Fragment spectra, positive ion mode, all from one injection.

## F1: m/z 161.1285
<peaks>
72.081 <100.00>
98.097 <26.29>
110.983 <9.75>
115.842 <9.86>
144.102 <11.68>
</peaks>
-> The ion is C7H17N2O2+. Retention 8.3 min. Energy setting: 35.
Peak assignments: 72.081 = C4H10N+ (loss of C3H7NO2); 98.097 = C6H12N+ (loss of CH5NO2); 144.102 = C7H14NO2+ (loss of NH3)

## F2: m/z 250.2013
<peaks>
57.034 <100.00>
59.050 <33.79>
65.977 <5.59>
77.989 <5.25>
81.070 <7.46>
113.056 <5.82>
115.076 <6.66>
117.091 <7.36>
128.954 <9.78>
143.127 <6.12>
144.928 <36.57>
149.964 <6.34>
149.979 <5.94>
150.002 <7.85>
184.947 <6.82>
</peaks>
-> The ion is C12H28NO4+. Another ion of the same compound would help confirm this. Retention 8.0 min. Energy setting: 35.
Peak assignments: 57.034 = C3H5O+; 59.050 = C3H7O+; 81.070 = C6H9+; 115.076 = C6H11O2+; 117.091 = C6H13O2+

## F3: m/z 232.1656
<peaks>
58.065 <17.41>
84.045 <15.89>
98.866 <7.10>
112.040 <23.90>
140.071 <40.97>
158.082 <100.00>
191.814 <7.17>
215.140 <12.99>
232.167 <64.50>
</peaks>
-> Ion C10H22N3O3+, likely [M+H]+ of C10H21N3O3; structure open. Class: Carboxylic acids and derivatives. Retention 8.6 min. Energy setting: 35.
Candidates for C10H21N3O3 [M+H]+, with the chance of each: 4-[3-(3-aminopropylamino)propylamino]-4-oxobutanoic acid, NCCCNCCCNC(=O)CCC(=O)O: 0.48; none of these: 0.52
Peak assignments: 58.065 = C3H8N+; 84.045 = C4H6NO+; 112.040 = C5H6NO2+; 140.071 = C7H10NO2+ (loss of C3H12N2O); 158.082 = C7H12NO3+ (loss of C3H10N2); 215.140 = C10H19N2O3+ (loss of NH3); 232.167 = C10H22N3O3+ precursor

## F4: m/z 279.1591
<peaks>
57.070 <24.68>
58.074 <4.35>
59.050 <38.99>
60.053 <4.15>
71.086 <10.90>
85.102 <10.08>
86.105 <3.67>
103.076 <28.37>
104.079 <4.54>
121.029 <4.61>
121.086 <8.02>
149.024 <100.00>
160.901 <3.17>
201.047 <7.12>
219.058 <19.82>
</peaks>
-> The ion is C16H23O4+. Class: Benzene and substituted derivatives. Retention 8.7 min. Energy setting: 35.
Candidates for C16H22O4 [M+H]+, with the chance of each: Dibutyl phthalate, CCCCOC(=O)c1ccccc1C(=O)OCCCC: 0.30; Diisobutyl phthalate, CC(C)COC(=O)c1ccccc1C(=O)OCC(C)C: 0.06; Octyl hydrogen phthalate, CCCCCCCCOC(=O)c1ccccc1C(=O)O: 0.06; none of these: 0.58
Peak assignments: 57.070 = C4H9+; 59.050 = C3H7O+; 71.086 = C5H11+; 85.102 = C6H13+; 103.076 = C5H11O2+; 121.029 = C7H5O2+; 121.086 = C5H13O3+; 149.024 = C8H5O3+

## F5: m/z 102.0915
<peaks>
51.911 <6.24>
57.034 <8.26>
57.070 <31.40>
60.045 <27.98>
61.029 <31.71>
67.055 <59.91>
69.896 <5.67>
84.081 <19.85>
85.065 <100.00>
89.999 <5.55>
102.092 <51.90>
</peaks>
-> The ion is C5H12NO+. Retention 8.5 min. Energy setting: 35.
Peak assignments: 57.034 = C3H5O+ (loss of C2H7N); 57.070 = C4H9+ (loss of CH3NO); 60.045 = C2H6NO+ (loss of C3H6); 67.055 = C5H7+ (loss of H2O + NH3); 84.081 = C5H10N+ (loss of H2O); 85.065 = C5H9O+ (loss of NH3); 102.092 = C5H12NO+ precursor

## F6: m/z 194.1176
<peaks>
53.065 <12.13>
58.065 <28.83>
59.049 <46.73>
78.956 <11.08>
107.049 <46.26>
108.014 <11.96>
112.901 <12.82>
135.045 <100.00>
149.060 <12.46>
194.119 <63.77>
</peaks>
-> The ion is C11H16NO2+. Retention 8.1 min. Energy setting: 35.
Candidates for C11H16NO2 [M]+, with the chance of each: (4-carboxyphenyl)methyl-trimethylazanium, C[N+](C)(C)Cc1ccc(C(=O)O)cc1: 0.33; none of these: 0.67
Peak assignments: 58.065 = C3H8N+; 59.049 = C3H7O+; 107.049 = C7H7O+ (loss of C4H9NO); 135.045 = C8H7O2+ (loss of C3H9N); 149.060 = C9H9O2+ (loss of C2H7N); 194.119 = C11H16NO2+ precursor

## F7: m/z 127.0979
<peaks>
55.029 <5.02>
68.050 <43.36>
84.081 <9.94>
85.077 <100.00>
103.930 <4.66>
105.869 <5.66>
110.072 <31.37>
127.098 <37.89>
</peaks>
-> Ion C5H11N4+, likely [M+H]+ of C5H10N4; structure open. Class: Organonitrogen compounds. Retention 8.6 min. Energy setting: 35.
Candidates for C5H10N4 [M+H]+, with the chance of each: 2-(3-cyanopropyl)guanidine, N#CCCCN=C(N)N: 0.49; 5,6-dihydro-1H-pyridazine-2-carboximidamide, N=C(N)N1C=CCCN1: 0.04; none of these: 0.47
Peak assignments: 55.029 = C2H3N2+ (loss of C3H8N2); 68.050 = C4H6N+ (loss of CH5N3); 85.077 = C4H9N2+ (loss of CH2N2); 110.072 = C5H8N3+ (loss of NH3); 127.098 = C5H11N4+ precursor

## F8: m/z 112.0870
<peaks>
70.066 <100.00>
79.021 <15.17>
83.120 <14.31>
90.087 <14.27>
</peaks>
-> The ion is C5H10N3+. Retention 8.7 min. Energy setting: 35.
Peak assignments: 70.066 = C4H8N+ (loss of CH2N2)

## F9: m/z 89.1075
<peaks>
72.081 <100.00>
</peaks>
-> Ion C4H13N2+, likely [M+H]+ of C4H12N2; structure open. Class: Organonitrogen compounds. Retention 8.6 min. Energy setting: 35.
Candidates for C4H12N2 [M+H]+, with the chance of each: Putrescine, NCCCCN: 0.37; 1,1-Dimethylethylenediamine, CN(C)CCN: 0.05; none of these: 0.58
Peak assignments: 72.081 = C4H10N+ (loss of NH3)

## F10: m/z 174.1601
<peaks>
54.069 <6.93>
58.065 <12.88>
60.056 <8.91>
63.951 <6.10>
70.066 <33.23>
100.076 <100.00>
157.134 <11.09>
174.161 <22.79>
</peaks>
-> Ion C8H20N3O+, likely [M+H]+ of C8H19N3O; structure open. Class: Carboxylic acids and derivatives. Retention 8.6 min. Energy setting: 35.
Candidates for C8H19N3O [M+H]+, with the chance of each: N-[3-(3-aminopropylamino)propyl]acetamide, CC(=O)NCCCNCCCN: 0.61; none of these: 0.39
Peak assignments: 58.065 = C3H8N+; 70.066 = C4H8N+; 100.076 = C5H10NO+ (loss of C3H10N2); 157.134 = C8H17N2O+ (loss of NH3); 174.161 = C8H20N3O+ precursor

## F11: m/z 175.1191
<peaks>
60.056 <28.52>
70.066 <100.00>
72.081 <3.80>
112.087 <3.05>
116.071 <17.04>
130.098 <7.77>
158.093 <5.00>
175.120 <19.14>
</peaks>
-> Putatively Arginine (C6H14N4O2, [M+H]+): C(CCNC(=N)N)C(N)C(=O)O. Class: Organic acids and derivatives / Carboxylic acids and derivatives. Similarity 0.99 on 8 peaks. Retention 8.6 min. Energy setting: 35.
Peak assignments: 70.066 = C4H8N+; 72.081 = C4H10N+; 112.087 = C5H10N3+ (loss of CH5NO2); 116.071 = C5H10NO2+ (*CCCC(N)C(=O)O); 130.098 = C5H12N3O+ (loss of CH3NO); 158.093 = C6H12N3O2+ (loss of NH3); 175.120 = C6H15N4O2+ precursor

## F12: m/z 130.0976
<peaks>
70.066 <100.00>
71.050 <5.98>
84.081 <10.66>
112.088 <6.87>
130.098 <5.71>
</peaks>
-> The ion is C5H12N3O+. May be an in-source fragment. Retention 8.6 min. Energy setting: 35.
Peak assignments: 70.066 = C4H8N+ (loss of CH4N2O); 71.050 = C4H7O+ (loss of CH5N3); 112.088 = C5H10N3+ (loss of H2O); 130.098 = C5H12N3O+ precursor

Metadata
Organism or sample type: Vibrio cholerae
Acquired on: Thermo Fusion Orbitrap
Study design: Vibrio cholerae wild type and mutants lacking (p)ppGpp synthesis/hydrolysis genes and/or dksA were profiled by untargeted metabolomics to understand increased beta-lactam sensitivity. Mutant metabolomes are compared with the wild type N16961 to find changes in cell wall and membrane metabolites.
Method: hilic pos
Strain: N16961 background
Material: bacterial cells
Sample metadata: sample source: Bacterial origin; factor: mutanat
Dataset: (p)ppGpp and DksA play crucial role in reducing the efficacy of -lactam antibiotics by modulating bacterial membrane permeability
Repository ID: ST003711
